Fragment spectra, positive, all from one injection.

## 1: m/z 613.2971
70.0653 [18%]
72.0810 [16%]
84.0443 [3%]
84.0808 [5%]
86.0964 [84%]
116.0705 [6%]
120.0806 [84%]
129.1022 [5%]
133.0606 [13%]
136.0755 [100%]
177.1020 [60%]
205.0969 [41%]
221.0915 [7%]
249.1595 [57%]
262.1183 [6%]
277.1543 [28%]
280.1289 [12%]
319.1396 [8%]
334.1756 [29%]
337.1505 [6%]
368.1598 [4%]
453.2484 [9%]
C30H41N6O8+; most likely C30H40N6O8 as [M+H]+. No structure assigned. Estimated probability 0.99. Retention time: 184 s.
Ranked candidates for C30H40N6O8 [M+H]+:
0.20 CC(C)CC(N)C(=O)NC(Cc1ccc(O)cc1)C(=O)NCC(=O)NC(Cc1ccccc1)C(=O)NCC(=O)NCC(=O)O (in silico)
0.05 CCC(C)C(N)C(=O)NC(Cc1ccc(O)cc1)C(=O)NCC(=O)NC(Cc1ccccc1)C(=O)NCC(=O)NCC(=O)O (in silico)
0.75 none of these
Assigned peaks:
m/z 337.1505 C15H21N4O5+
m/z 334.1756 C17H24N3O4+
m/z 319.1396 C15H19N4O4+
m/z 280.1289 C13H18N3O4+
m/z 277.1543 C15H21N2O3+
m/z 262.1183 C13H16N3O3+
m/z 249.1595 C14H21N2O2+
m/z 221.0915 C11H13N2O3+
m/z 205.0969 C11H13N2O2+
m/z 177.1020 C10H13N2O+
m/z 136.0755 C8H10NO+
m/z 133.0606 C4H9N2O3+
m/z 129.1022 C6H13N2O+
m/z 120.0806 C8H10N+
m/z 116.0705 C5H10NO2+
m/z 86.0964 C5H12N+
m/z 84.0808 C5H10N+
m/z 72.0810 C4H10N+
m/z 70.0653 C4H8N+

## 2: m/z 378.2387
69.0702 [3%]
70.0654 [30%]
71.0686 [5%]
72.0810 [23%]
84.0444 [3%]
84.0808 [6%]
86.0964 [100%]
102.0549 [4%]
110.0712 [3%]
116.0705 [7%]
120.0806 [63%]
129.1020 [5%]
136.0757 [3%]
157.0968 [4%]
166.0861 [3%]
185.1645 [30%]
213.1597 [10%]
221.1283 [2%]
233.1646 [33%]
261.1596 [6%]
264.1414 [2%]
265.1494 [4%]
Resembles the [M+H]+ spectrum of H-Leu-Phe-OH (CC(C)CC(N)C(=O)NC(Cc1ccccc1)C(=O)O, m/z 279.1703); the precursor differs by +C5H9NO. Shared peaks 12, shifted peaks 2. Ion C20H32N3O4+, neutral C20H31N3O4. The formula is firmer than the structure. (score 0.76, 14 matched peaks). Retention time: 185 s.
Assigned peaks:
m/z 261.1596 C15H21N2O2+
m/z 185.1645 C10H21N2O+
m/z 166.0861 C9H12NO2+
m/z 136.0757 C8H10NO+
m/z 129.1020 C6H13N2O+
m/z 120.0806 C8H10N+
m/z 116.0705 C5H10NO2+
m/z 110.0712 C5H8N3+
m/z 86.0964 C5H12N+
m/z 84.0808 C5H10N+
m/z 84.0444 C4H6NO+
m/z 72.0810 C4H10N+
m/z 70.0654 C4H8N+
m/z 69.0702 C5H9+

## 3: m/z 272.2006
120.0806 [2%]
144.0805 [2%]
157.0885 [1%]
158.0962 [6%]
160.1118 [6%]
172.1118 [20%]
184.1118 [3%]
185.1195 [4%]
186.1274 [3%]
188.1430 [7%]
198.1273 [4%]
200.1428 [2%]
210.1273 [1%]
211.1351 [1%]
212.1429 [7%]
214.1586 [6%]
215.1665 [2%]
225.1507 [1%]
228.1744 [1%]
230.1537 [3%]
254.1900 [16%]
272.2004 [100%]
C18H26NO+; most likely C18H25NO as [M+H]+. No structure assigned. Estimated probability 0.93. Retention time: 185 s.
Assigned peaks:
m/z 272.2004 precursor
m/z 254.1900 C18H24N+ (H2O lost)
m/z 230.1537 C15H20NO+ (C3H6 lost)
m/z 228.1744 C16H22N+ (C2H4O lost)
m/z 215.1665 C15H21N+•
m/z 214.1586 C15H20N+ (C3H6O lost)
m/z 212.1429 C15H18N+ (C3H8O lost)
m/z 210.1273 C15H16N+ (C3H10O lost)
m/z 200.1428 C14H18N+ (C4H8O lost)
m/z 198.1273 C14H16N+ (C4H10O lost)
m/z 188.1430 C13H18N+ (C5H8O lost)
m/z 186.1274 C13H16N+ (C5H10O lost)
m/z 185.1195 C13H15N+•
m/z 184.1118 C13H14N+ (C5H12O lost)
m/z 172.1118 C12H14N+
m/z 160.1118 C11H14N+
m/z 158.0962 C11H12N+
m/z 144.0805 C10H10N+
m/z 120.0806 C8H10N+

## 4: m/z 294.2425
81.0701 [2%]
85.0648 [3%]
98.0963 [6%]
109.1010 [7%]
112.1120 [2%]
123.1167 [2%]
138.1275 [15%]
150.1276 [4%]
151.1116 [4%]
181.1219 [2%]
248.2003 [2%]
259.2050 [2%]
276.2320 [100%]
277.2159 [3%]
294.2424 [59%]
Composition C18H32NO2+; not identified further. Estimated probability 1.00. Retention time: 186 s.
Assigned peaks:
m/z 294.2424 precursor
m/z 276.2320 C18H30NO+ (H2O lost)
m/z 151.1116 C10H15O+
m/z 138.1275 C9H16N+
m/z 109.1010 C8H13+
m/z 98.0963 C6H12N+

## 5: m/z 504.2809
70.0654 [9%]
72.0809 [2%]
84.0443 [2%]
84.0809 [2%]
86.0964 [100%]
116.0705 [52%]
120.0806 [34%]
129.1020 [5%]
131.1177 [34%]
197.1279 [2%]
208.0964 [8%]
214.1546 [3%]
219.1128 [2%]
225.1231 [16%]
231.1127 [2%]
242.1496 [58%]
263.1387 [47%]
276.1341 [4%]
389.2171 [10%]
C25H38N5O6+; most likely C25H37N5O6 as [M+H]+. No structure assigned. Estimated probability 0.99. Retention time: 188 s.
Ranked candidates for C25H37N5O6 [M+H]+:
0.18 CC(C)CC(N)C(=O)NC(CCC(N)=O)C(=O)NC(Cc1ccccc1)C(=O)N1CCCC1C(=O)O (in silico)
0.82 none of these
Assigned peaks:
m/z 389.2171 C20H29N4O4+
m/z 276.1341 C14H18N3O3+
m/z 263.1387 C14H19N2O3+
m/z 242.1496 C11H20N3O3+
m/z 225.1231 C11H17N2O3+
m/z 208.0964 C11H14NO3+
m/z 131.1177 C6H15N2O+
m/z 129.1020 C6H13N2O+
m/z 120.0806 C8H10N+
m/z 116.0705 C5H10NO2+
m/z 86.0964 C5H12N+
m/z 70.0654 C4H8N+

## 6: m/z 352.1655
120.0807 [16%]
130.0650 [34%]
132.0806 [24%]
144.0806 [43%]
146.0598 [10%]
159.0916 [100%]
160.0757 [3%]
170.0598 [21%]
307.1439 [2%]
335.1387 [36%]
C20H21N3O3, seen as [M+H]+. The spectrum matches Trp-Phe, NC(Cc1c[nH]c2ccccc12)C(=O)NC(Cc1ccccc1)C(=O)O (MSI level 2). Retention time: 190 s.
Assigned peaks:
m/z 335.1387 C20H19N2O3+ (NH3 lost)
m/z 307.1439 C19H19N2O2+ (CH3NO lost)
m/z 170.0598 C11H8NO+
m/z 160.0757 C10H10NO+
m/z 159.0916 C10H11N2+ tryptophan immonium
m/z 146.0598 C9H8NO+
m/z 144.0806 C10H10N+
m/z 132.0806 C9H10N+
m/z 130.0650 C9H8N+ indolylmethyl (quinolinium)
m/z 120.0807 C8H10N+ phenylalanine immonium

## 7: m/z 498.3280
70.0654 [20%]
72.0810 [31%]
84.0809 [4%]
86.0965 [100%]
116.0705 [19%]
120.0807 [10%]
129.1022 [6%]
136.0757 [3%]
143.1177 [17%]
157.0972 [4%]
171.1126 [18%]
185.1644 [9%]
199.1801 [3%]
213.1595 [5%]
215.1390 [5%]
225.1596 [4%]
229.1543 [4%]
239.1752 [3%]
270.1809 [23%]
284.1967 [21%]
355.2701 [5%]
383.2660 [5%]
C24H44N5O6+; most likely C24H43N5O6 as [M+H]+. No structure assigned. Estimated probability 0.96. Retention time: 192 s.
Assigned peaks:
m/z 355.2701 C18H35N4O3+
m/z 284.1967 C14H26N3O3+
m/z 270.1809 C13H24N3O3+
m/z 215.1390 C10H19N2O3+
m/z 213.1595 C11H21N2O2+
m/z 185.1644 C10H21N2O+
m/z 171.1126 C8H15N2O2+
m/z 143.1177 C7H15N2O+
m/z 129.1022 C6H13N2O+
m/z 120.0807 C8H10N+
m/z 116.0705 C5H10NO2+
m/z 86.0965 C5H12N+
m/z 72.0810 C4H10N+
m/z 70.0654 C4H8N+

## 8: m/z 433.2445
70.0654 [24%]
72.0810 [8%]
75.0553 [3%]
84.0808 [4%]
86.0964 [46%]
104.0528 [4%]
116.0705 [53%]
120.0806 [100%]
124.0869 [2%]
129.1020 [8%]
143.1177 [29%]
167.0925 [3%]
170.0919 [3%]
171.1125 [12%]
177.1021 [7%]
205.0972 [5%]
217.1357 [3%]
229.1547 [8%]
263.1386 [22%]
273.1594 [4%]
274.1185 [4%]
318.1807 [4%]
C22H33N4O5+; most likely C22H32N4O5 as [M+H]+. No structure assigned. Class: Polypeptides. Estimated probability 0.98. Retention time: 194 s.
Ranked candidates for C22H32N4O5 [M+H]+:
0.14 CC(N)C(=O)NC(C(=O)NC(Cc1ccccc1)C(=O)N1CCCC1C(=O)O)C(C)C (in silico)
0.86 none of these
Assigned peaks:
m/z 318.1807 C17H24N3O3+
m/z 273.1594 C16H21N2O2+
m/z 263.1386 C14H19N2O3+
m/z 229.1547 C11H21N2O3+
m/z 205.0972 C11H13N2O2+
m/z 177.1021 C10H13N2O+
m/z 171.1125 C8H15N2O2+
m/z 143.1177 C7H15N2O+
m/z 129.1020 C6H13N2O+
m/z 120.0806 C8H10N+
m/z 116.0705 C5H10NO2+
m/z 86.0964 C5H12N+
m/z 84.0808 C5H10N+
m/z 72.0810 C4H10N+
m/z 70.0654 C4H8N+

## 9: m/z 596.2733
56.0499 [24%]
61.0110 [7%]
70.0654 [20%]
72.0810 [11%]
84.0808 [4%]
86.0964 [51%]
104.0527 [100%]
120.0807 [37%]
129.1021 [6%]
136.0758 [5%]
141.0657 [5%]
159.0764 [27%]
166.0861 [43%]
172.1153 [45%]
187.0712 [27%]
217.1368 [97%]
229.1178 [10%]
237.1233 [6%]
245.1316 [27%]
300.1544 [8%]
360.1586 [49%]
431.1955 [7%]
C27H42N5O8S+; most likely C27H41N5O8S as [M+H]+. No structure assigned. Class: Carboxylic acids and derivatives. Estimated probability 0.99. Retention time: 194 s.
Ranked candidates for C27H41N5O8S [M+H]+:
0.19 CSCCC(N)C(=O)NC(CC(C)C)C(=O)NC(CC(=O)O)C(=O)NC(C)C(=O)NC(Cc1ccccc1)C(=O)O (in silico)
0.81 none of these
Assigned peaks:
m/z 360.1586 C15H26N3O5S+
m/z 300.1544 C13H22N3O5+
m/z 237.1233 C12H17N2O3+
m/z 229.1178 C10H17N2O4+
m/z 217.1368 C10H21N2OS+
m/z 187.0712 C7H11N2O4+
m/z 172.1153 C9H18NS+
m/z 166.0861 C9H12NO2+
m/z 159.0764 C6H11N2O3+
m/z 141.0657 C6H9N2O2+
m/z 136.0758 C8H10NO+
m/z 129.1021 C6H13N2O+
m/z 120.0807 C8H10N+
m/z 104.0527 C4H10NS+
m/z 86.0964 C5H12N+
m/z 84.0808 C5H10N+
m/z 72.0810 C4H10N+
m/z 70.0654 C4H8N+
m/z 61.0110 C2H5S+
m/z 56.0499 C3H6N+

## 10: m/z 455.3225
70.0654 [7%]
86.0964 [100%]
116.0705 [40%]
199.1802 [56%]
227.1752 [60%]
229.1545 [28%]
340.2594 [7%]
C23H43N4O5+; most likely C23H42N4O5 as [M+H]+. No structure assigned. Class: Polypeptides. Estimated probability 1.00. Retention time: 194 s.
Assigned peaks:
m/z 340.2594 C18H34N3O3+
m/z 229.1545 C11H21N2O3+
m/z 227.1752 C12H23N2O2+
m/z 199.1802 C11H23N2O+
m/z 116.0705 C5H10NO2+
m/z 86.0964 C5H12N+
m/z 70.0654 C4H8N+

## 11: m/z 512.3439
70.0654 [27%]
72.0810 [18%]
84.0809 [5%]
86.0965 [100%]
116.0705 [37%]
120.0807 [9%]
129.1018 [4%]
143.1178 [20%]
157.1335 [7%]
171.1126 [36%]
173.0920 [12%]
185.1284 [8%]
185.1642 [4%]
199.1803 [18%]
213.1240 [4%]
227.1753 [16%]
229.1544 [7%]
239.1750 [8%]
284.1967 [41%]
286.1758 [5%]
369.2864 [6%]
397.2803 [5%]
C25H46N5O6+; most likely C25H45N5O6 as [M+H]+. No structure assigned. Estimated probability 0.99. Retention time: 195 s.
Assigned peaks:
m/z 397.2803 C20H37N4O4+
m/z 369.2864 C19H37N4O3+
m/z 286.1758 C13H24N3O4+
m/z 284.1967 C14H26N3O3+
m/z 239.1750 C13H23N2O2+
m/z 229.1544 C11H21N2O3+
m/z 227.1753 C12H23N2O2+
m/z 213.1240 C10H17N2O3+
m/z 199.1803 C11H23N2O+
m/z 185.1284 C9H17N2O2+
m/z 173.0920 C7H13N2O3+
m/z 171.1126 C8H15N2O2+
m/z 157.1335 C8H17N2O+
m/z 143.1178 C7H15N2O+
m/z 129.1018 C6H13N2O+
m/z 120.0807 C8H10N+
m/z 116.0705 C5H10NO2+
m/z 86.0965 C5H12N+
m/z 84.0809 C5H10N+
m/z 72.0810 C4H10N+
m/z 70.0654 C4H8N+

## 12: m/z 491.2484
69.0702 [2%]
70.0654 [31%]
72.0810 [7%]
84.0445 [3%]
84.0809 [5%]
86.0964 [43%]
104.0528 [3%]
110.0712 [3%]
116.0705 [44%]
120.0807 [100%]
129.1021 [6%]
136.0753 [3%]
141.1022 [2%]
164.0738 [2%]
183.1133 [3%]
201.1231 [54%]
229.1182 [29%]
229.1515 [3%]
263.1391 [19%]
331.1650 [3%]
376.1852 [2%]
C24H35N4O7+; most likely C24H34N4O7 as [M+H]+. No structure assigned. Estimated probability 0.97. Retention time: 196 s.
Assigned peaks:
m/z 263.1391 C14H19N2O3+
m/z 229.1182 C10H17N2O4+
m/z 201.1231 C9H17N2O3+
m/z 129.1021 C6H13N2O+
m/z 120.0807 C8H10N+
m/z 116.0705 C5H10NO2+
m/z 86.0964 C5H12N+
m/z 84.0809 C5H10N+
m/z 72.0810 C4H10N+
m/z 70.0654 C4H8N+

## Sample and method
Source given for the study: environmental samples
Mass spectrometer: Q Exactive
Method: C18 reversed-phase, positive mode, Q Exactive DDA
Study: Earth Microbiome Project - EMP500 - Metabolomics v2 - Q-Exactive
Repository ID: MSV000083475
